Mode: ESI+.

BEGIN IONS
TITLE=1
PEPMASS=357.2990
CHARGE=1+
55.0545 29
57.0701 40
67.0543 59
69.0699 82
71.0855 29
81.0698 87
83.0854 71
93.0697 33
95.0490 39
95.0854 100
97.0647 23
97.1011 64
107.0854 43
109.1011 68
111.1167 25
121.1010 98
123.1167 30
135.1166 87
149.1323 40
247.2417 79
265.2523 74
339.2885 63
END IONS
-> [M+H]+ of MG 18:1, C21H40O4. Estimated probability 0.97. Eluted at 6.5 min.
Peak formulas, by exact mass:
  55.0545 C4H7+
  57.0701 C4H9+
  67.0543 C5H7+
  69.0699 C5H9+
  71.0855 C5H11+
  81.0698 C6H9+
  83.0854 C6H11+
  93.0697 C7H9+
  95.0490 C6H7O+
  95.0854 C7H11+
  97.0647 C6H9O+
  97.1011 C7H13+
  107.0854 C8H11+
  109.1011 C8H13+
  111.1167 C8H15+
  121.1010 C9H13+
  123.1167 C9H15+
  135.1166 C10H15+
  149.1323 C11H17+
  247.2417 C18H31+
  265.2523 C18H33O+
  339.2885 C21H39O3+

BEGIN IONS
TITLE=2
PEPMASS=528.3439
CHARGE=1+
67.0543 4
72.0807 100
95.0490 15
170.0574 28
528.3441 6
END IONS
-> Ion formula C28H51NO6P+; adduct and structure open. Estimated probability 0.94. Eluted at 6.5 min.
Peak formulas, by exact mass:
  72.0807 C4H10N+
  95.0490 C6H7O+
  170.0574 C4H13NO4P+
  528.3441 precursor

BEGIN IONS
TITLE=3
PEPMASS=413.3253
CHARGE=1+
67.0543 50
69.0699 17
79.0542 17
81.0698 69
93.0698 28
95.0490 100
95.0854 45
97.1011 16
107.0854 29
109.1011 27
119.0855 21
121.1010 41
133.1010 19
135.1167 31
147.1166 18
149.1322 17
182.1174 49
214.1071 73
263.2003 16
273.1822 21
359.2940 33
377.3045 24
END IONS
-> Ion formula C24H45O5+; adduct and structure open. Estimated probability 1.00. Eluted at 6.6 min.
Peak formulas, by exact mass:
  67.0543 C5H7+
  69.0699 C5H9+
  79.0542 C6H7+
  81.0698 C6H9+
  93.0698 C7H9+
  95.0490 C6H7O+
  95.0854 C7H11+
  97.1011 C7H13+
  107.0854 C8H11+
  109.1011 C8H13+
  119.0855 C9H11+
  121.1010 C9H13+
  133.1010 C10H13+
  135.1167 C10H15+
  147.1166 C11H15+
  149.1322 C11H17+
  359.2940 C24H39O2+
  377.3045 C24H41O3+

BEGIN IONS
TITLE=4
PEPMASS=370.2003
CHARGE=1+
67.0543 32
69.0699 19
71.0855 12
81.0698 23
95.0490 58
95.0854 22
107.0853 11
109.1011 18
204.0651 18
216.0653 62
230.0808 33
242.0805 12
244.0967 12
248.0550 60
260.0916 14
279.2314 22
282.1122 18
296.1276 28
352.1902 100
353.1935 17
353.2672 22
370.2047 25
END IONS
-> Ion formula C22H28NO4+; adduct and structure open. Estimated probability 1.00. Eluted at 6.6 min.
Peak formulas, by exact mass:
  67.0543 C5H7+
  69.0699 C5H9+
  71.0855 C5H11+
  81.0698 C6H9+
  95.0490 C6H7O+
  95.0854 C7H11+
  107.0853 C8H11+
  109.1011 C8H13+
  204.0651 C11H10NO3+
  216.0653 C12H10NO3+
  230.0808 C13H12NO3+
  242.0805 C14H12NO3+
  244.0967 C14H14NO3+
  260.0916 C14H14NO4+
  282.1122 C17H16NO3+
  296.1276 C18H18NO3+
  352.1902 C22H26NO3+
  370.2047 precursor

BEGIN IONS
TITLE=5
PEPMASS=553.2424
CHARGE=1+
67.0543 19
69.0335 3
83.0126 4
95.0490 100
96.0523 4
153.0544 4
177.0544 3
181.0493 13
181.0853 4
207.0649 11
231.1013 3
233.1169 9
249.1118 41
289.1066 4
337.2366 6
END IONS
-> Ion formula C31H37O9+; adduct and structure open. Estimated probability 0.98. Eluted at 6.6 min.
Peak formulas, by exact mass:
  67.0543 C5H7+
  83.0126 C4H3O2+
  95.0490 C6H7O+
  153.0544 C8H9O3+
  181.0493 C9H9O4+
  181.0853 C10H13O3+
  207.0649 C11H11O4+
  233.1169 C14H17O3+
  249.1118 C14H17O4+

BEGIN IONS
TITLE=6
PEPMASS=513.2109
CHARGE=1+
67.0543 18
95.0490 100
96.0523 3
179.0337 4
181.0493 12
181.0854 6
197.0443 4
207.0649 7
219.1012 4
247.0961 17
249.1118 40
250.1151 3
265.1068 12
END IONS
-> Ion formula C28H33O9+; adduct and structure open. Estimated probability 1.00. Eluted at 6.6 min.
Peak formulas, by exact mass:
  67.0543 C5H7+
  95.0490 C6H7O+
  179.0337 C9H7O4+
  181.0493 C9H9O4+
  181.0854 C10H13O3+
  197.0443 C9H9O5+
  207.0649 C11H11O4+
  247.0961 C14H15O4+
  249.1118 C14H17O4+
  265.1068 C14H17O5+

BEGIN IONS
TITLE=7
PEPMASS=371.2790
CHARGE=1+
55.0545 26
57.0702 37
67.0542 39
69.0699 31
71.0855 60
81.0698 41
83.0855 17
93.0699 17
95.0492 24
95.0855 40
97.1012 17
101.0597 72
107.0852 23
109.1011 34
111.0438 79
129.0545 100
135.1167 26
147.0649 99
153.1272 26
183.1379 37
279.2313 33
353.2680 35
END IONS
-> Likely formula C21H38O5 ([M+H]+, ion C21H39O5+). Estimated probability 0.78. Eluted at 6.6 min.
Peak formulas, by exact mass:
  55.0545 C4H7+
  57.0702 C4H9+
  67.0542 C5H7+
  69.0699 C5H9+
  71.0855 C5H11+
  81.0698 C6H9+
  83.0855 C6H11+
  93.0699 C7H9+
  95.0492 C6H7O+
  95.0855 C7H11+
  97.1012 C7H13+
  101.0597 C5H9O2+
  107.0852 C8H11+
  109.1011 C8H13+
  111.0438 C6H7O2+
  129.0545 C6H9O3+
  135.1167 C10H15+
  147.0649 C6H11O4+
  153.1272 C10H17O+
  183.1379 C11H19O2+
  279.2313 C18H31O2+
  353.2680 C21H37O4+

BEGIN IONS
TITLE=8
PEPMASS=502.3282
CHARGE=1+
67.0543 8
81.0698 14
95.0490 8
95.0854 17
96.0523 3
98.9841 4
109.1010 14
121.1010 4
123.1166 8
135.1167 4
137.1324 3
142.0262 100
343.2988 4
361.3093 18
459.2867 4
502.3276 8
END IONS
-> Likely formula C26H48NO6P ([M+H]+, ion C26H49NO6P+). Estimated probability 0.94. Eluted at 6.7 min.
Chance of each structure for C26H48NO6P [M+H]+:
  CC1CCCCCCCCCCCCCCCC=CC(OP(=O)(O)OCCN)CC=CC(=O)O1 (in silico): 0.10
  CC1CC=CCCC=CCCCCCCCCCCCCC(OP(=O)(O)OCCN)CC(=O)O1: 0.06
  not listed: 0.84
Peak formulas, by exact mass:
  67.0543 C5H7+
  81.0698 C6H9+
  95.0490 C6H7O+
  95.0854 C7H11+
  109.1010 C8H13+
  121.1010 C9H13+
  123.1166 C9H15+
  135.1167 C10H15+
  142.0262 C2H9NO4P+
  343.2988 C24H39O+
  361.3093 C24H41O2+
  459.2867 C24H44O6P+
  502.3276 precursor

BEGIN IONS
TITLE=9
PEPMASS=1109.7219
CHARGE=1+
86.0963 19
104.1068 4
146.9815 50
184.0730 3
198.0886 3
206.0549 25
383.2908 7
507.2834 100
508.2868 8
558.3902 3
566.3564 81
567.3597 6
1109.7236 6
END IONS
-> No confident match or formula. Eluted at 6.7 min.

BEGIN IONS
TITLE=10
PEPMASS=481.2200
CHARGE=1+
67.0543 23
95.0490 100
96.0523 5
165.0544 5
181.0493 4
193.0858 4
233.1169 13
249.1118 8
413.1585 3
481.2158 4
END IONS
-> Ion formula C28H33O7+; adduct and structure open. Estimated probability 1.00. Eluted at 6.7 min.
Chance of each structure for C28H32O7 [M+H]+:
  CC=CC=CC(=O)C12C(=O)C(C)=C(O)C(C)(O)C1C1C(=C(O)C=CC=CC)C(=O)C2(C)C(=O)C1C (in silico): 0.08
  CC=CC=CC(=O)C12C(=O)C(C)=CC(C)(O)C1C1C(=C(O)C=CC=CC)C(=O)C2(C)C(=O)C1(C)O: 0.06
  not listed: 0.86
Peak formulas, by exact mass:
  67.0543 C5H7+
  95.0490 C6H7O+
  165.0544 C9H9O3+
  181.0493 C9H9O4+
  193.0858 C11H13O3+
  233.1169 C14H17O3+
  249.1118 C14H17O4+
  481.2158 precursor

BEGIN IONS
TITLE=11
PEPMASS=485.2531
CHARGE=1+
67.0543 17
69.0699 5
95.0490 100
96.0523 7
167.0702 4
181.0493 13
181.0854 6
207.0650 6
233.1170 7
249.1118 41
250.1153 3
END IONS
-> Ion formula C28H37O7+; adduct and structure open. Estimated probability 0.96. Eluted at 6.7 min.
Peak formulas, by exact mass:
  67.0543 C5H7+
  69.0699 C5H9+
  95.0490 C6H7O+
  181.0493 C9H9O4+
  181.0854 C10H13O3+
  207.0650 C11H11O4+
  233.1170 C14H17O3+
  249.1118 C14H17O4+

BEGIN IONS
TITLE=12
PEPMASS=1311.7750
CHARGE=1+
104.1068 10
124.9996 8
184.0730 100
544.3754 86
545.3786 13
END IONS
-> No confident match or formula. Eluted at 6.7 min.

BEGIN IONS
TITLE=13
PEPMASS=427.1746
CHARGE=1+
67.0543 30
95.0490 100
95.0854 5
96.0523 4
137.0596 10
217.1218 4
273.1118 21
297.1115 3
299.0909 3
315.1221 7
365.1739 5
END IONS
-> Likely formula C24H26O7 ([M+H]+, ion C24H27O7+). Estimated probability 0.84. Eluted at 6.7 min.
Peak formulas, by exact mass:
  67.0543 C5H7+
  95.0490 C6H7O+
  95.0854 C7H11+
  137.0596 C8H9O2+
  217.1218 C14H17O2+
  273.1118 C16H17O4+
  315.1221 C18H19O5+
  365.1739 C23H25O4+

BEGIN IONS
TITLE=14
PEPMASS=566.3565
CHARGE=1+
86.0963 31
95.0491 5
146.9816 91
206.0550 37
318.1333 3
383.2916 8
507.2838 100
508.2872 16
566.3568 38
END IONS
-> Ion formula C29H54NNaO6P+; adduct and structure open. Another ion of the same compound would help confirm this. Estimated probability 0.95. Eluted at 6.8 min.
Peak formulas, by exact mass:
  86.0963 C5H12N+
  95.0491 C6H7O+
  146.9816 C2H5NaO4P+
  206.0550 C5H14NNaO4P+
  507.2838 C26H45NaO6P+
  566.3568 precursor

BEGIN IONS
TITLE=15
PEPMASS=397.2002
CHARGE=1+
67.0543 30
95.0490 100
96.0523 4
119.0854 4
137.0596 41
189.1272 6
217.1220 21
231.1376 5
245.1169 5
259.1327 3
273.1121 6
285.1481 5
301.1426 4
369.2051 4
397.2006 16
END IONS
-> Ion formula probably C24H29O5+. Estimated probability 0.82. Eluted at 6.8 min.
Peak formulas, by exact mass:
  67.0543 C5H7+
  95.0490 C6H7O+
  119.0854 C9H11+
  137.0596 C8H9O2+
  189.1272 C13H17O+
  217.1220 C14H17O2+
  231.1376 C15H19O2+
  245.1169 C15H17O3+
  273.1121 C16H17O4+
  285.1481 C18H21O3+
  301.1426 C18H21O4+
  397.2006 precursor

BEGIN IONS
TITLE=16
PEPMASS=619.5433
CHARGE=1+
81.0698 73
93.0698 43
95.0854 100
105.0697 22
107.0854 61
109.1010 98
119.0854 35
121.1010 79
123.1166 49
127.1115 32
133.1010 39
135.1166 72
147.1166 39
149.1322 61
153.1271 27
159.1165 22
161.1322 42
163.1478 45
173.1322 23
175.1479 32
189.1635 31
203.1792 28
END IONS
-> Formula only (level 4): ion C43H71O2+; adduct uncertain. Eluted at 6.8 min.
Peak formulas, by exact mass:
  81.0698 C6H9+
  93.0698 C7H9+
  95.0854 C7H11+
  105.0697 C8H9+
  107.0854 C8H11+
  109.1010 C8H13+
  119.0854 C9H11+
  121.1010 C9H13+
  123.1166 C9H15+
  127.1115 C8H15O+
  133.1010 C10H13+
  135.1166 C10H15+
  147.1166 C11H15+
  149.1322 C11H17+
  153.1271 C10H17O+
  159.1165 C12H15+
  161.1322 C12H17+
  163.1478 C12H19+
  173.1322 C13H17+
  175.1479 C13H19+
  189.1635 C14H21+
  203.1792 C15H23+

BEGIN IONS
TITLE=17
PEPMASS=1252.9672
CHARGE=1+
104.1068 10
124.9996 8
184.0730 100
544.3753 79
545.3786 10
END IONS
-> Unassigned. Eluted at 6.8 min.

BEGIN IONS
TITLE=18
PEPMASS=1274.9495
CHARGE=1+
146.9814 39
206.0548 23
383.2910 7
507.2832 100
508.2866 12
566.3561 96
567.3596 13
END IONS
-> Unassigned. Eluted at 6.8 min.

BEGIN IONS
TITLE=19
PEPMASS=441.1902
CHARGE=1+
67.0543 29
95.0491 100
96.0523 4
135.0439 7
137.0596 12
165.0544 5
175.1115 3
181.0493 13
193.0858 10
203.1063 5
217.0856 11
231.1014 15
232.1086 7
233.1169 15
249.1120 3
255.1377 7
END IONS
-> Likely formula C25H28O7 ([M+H]+, ion C25H29O7+). Estimated probability 0.82. Eluted at 6.8 min.
Peak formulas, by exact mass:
  67.0543 C5H7+
  95.0491 C6H7O+
  135.0439 C8H7O2+
  137.0596 C8H9O2+
  165.0544 C9H9O3+
  181.0493 C9H9O4+
  193.0858 C11H13O3+
  203.1063 C13H15O2+
  217.0856 C13H13O3+
  231.1014 C14H15O3+
  233.1169 C14H17O3+
  255.1377 C17H19O2+

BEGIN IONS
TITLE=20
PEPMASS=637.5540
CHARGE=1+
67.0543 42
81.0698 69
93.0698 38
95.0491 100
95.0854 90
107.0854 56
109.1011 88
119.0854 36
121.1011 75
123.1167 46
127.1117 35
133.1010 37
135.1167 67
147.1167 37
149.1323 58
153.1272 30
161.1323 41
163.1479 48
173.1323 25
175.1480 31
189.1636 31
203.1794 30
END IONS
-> C43H73O3+ fits the precursor and fragments; [M+H]+ of C43H72O3. Structure not assigned. Eluted at 6.8 min.
Peak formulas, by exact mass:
  67.0543 C5H7+
  81.0698 C6H9+
  93.0698 C7H9+
  95.0491 C6H7O+
  95.0854 C7H11+
  107.0854 C8H11+
  109.1011 C8H13+
  119.0854 C9H11+
  121.1011 C9H13+
  123.1167 C9H15+
  127.1117 C8H15O+
  133.1010 C10H13+
  135.1167 C10H15+
  147.1167 C11H15+
  149.1323 C11H17+
  153.1272 C10H17O+
  161.1323 C12H17+
  163.1479 C12H19+
  173.1323 C13H17+
  175.1480 C13H19+
  189.1636 C14H21+
  203.1794 C15H23+

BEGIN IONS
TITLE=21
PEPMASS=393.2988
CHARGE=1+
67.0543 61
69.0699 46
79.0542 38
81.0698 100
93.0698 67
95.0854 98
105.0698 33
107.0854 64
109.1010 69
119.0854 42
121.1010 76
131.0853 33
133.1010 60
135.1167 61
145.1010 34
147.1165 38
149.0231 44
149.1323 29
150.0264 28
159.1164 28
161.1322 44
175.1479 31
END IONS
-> Ion formula C24H41O4+; adduct and structure open. Estimated probability 1.00. Eluted at 6.9 min.
Peak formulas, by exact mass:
  67.0543 C5H7+
  69.0699 C5H9+
  79.0542 C6H7+
  81.0698 C6H9+
  93.0698 C7H9+
  95.0854 C7H11+
  105.0698 C8H9+
  107.0854 C8H11+
  109.1010 C8H13+
  119.0854 C9H11+
  121.1010 C9H13+
  131.0853 C10H11+
  133.1010 C10H13+
  135.1167 C10H15+
  145.1010 C11H13+
  147.1165 C11H15+
  149.0231 C8H5O3+
  149.1323 C11H17+
  159.1164 C12H15+
  161.1322 C12H17+
  175.1479 C13H19+

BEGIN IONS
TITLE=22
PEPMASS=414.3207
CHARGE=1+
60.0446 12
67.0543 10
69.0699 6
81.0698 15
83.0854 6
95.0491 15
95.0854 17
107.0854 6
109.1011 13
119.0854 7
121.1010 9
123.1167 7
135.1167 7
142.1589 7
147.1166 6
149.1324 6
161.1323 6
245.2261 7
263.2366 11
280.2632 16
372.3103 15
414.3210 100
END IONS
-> Likely formula C23H43NO5 ([M+H]+, ion C23H44NO5+). Estimated probability 0.75. Eluted at 6.9 min.
Peak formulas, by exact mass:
  60.0446 C2H6NO+
  67.0543 C5H7+
  69.0699 C5H9+
  81.0698 C6H9+
  83.0854 C6H11+
  95.0491 C6H7O+
  95.0854 C7H11+
  107.0854 C8H11+
  109.1011 C8H13+
  119.0854 C9H11+
  121.1010 C9H13+
  123.1167 C9H15+
  135.1167 C10H15+
  142.1589 C9H20N+
  147.1166 C11H15+
  149.1324 C11H17+
  161.1323 C12H17+
  263.2366 C18H31O+
  280.2632 C18H34NO+
  372.3103 C21H42NO4+
  414.3210 precursor

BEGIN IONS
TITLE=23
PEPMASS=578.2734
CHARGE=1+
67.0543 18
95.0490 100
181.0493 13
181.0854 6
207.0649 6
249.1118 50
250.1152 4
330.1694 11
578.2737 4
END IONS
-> Ion formula C33H40NO8+; adduct and structure open. Estimated probability 0.98. Eluted at 6.9 min.
Peak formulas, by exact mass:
  67.0543 C5H7+
  95.0490 C6H7O+
  181.0493 C9H9O4+
  181.0854 C10H13O3+
  207.0649 C11H11O4+
  249.1118 C14H17O4+
  330.1694 C19H24NO4+
  578.2737 precursor

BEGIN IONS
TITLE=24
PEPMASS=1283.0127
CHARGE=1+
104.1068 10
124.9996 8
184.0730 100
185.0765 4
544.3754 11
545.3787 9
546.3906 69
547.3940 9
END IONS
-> No confident match or formula. Eluted at 7.0 min.

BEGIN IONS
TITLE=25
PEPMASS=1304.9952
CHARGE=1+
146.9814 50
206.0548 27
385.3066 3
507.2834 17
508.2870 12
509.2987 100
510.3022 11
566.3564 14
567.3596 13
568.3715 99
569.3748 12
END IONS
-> Unknown. Eluted at 7.0 min.

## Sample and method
Source given for the study: Alternaria
Mass spectrometer: Q Exactive
Preparation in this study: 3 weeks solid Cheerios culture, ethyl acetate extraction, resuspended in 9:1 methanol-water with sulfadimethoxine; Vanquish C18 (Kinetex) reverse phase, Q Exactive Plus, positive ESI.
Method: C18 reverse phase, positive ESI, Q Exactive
Time: 3 weeks
Extract: ethyl acetate
Material: fungal culture extract
Study: Chemical and Genetic Fungal Diversity
